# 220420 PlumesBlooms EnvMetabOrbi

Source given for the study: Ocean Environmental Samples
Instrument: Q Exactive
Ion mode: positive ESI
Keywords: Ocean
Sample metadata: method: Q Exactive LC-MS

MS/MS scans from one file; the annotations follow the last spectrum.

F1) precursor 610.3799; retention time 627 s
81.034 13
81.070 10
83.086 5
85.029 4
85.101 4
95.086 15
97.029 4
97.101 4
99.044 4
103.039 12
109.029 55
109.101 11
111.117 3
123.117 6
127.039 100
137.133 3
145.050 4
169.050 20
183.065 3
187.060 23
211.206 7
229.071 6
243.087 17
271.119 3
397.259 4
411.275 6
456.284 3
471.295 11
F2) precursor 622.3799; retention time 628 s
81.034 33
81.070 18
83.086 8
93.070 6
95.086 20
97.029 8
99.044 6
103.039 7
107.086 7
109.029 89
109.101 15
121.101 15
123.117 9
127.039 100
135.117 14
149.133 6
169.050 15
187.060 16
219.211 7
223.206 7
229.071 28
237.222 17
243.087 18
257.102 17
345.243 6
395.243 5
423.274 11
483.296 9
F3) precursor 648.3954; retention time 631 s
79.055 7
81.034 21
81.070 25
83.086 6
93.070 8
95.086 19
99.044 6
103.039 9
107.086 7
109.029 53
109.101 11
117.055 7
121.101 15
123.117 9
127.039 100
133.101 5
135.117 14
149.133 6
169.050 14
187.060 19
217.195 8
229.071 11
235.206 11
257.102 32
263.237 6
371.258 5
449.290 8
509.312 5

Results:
F1 (610.3799): Ion C29H56NO12+, likely [M+NH4]+ of C29H52O12; structure open. Likely class: Saccharolipids.
Annotated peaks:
- 243.087 = C11H15O6+
- 229.071 = C10H13O6+
- 211.206 = C14H27O+
- 187.060 = C8H11O5+
- 169.050 = C8H9O4+
- 145.050 = C6H9O4+
- 127.039 = C6H7O3+
- 123.117 = C9H15+
- 109.101 = C8H13+
- 109.029 = C6H5O2+
- 103.039 = C4H7O3+
- 99.044 = C5H7O2+
- 97.101 = C7H13+
- 95.086 = C7H11+
- 85.029 = C4H5O2+
- 83.086 = C6H11+
- 81.070 = C6H9+
- 81.034 = C5H5O+
F2 (622.3799): Ion C30H56NO12+, likely [M+NH4]+ of C30H52O12; structure open. Likely class: Saccharolipids.
Annotated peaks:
- 257.102 = C12H17O6+
- 243.087 = C11H15O6+
- 237.222 = C16H29O+
- 229.071 = C10H13O6+
- 223.206 = C15H27O+
- 219.211 = C16H27+
- 187.060 = C8H11O5+
- 169.050 = C8H9O4+
- 149.133 = C11H17+
- 135.117 = C10H15+
- 127.039 = C6H7O3+
- 123.117 = C9H15+
- 121.101 = C9H13+
- 109.101 = C8H13+
- 109.029 = C6H5O2+
- 107.086 = C8H11+
- 103.039 = C4H7O3+
- 99.044 = C5H7O2+
- 97.029 = C5H5O2+
- 95.086 = C7H11+
- 93.070 = C7H9+
- 83.086 = C6H11+
- 81.070 = C6H9+
- 81.034 = C5H5O+
F3 (648.3954): Ion C32H58NO12+, likely [M+NH4]+ of C32H54O12; structure open.
Annotated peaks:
- 263.237 = C18H31O+
- 257.102 = C12H17O6+
- 235.206 = C16H27O+
- 229.071 = C10H13O6+
- 217.195 = C16H25+
- 187.060 = C8H11O5+
- 169.050 = C8H9O4+
- 149.133 = C11H17+
- 135.117 = C10H15+
- 133.101 = C10H13+
- 127.039 = C6H7O3+
- 123.117 = C9H15+
- 121.101 = C9H13+
- 117.055 = C5H9O3+
- 109.101 = C8H13+
- 109.029 = C6H5O2+
- 107.086 = C8H11+
- 103.039 = C4H7O3+
- 99.044 = C5H7O2+
- 95.086 = C7H11+
- 93.070 = C7H9+
- 83.086 = C6H11+
- 81.070 = C6H9+
- 81.034 = C5H5O+
- 79.055 = C6H7+
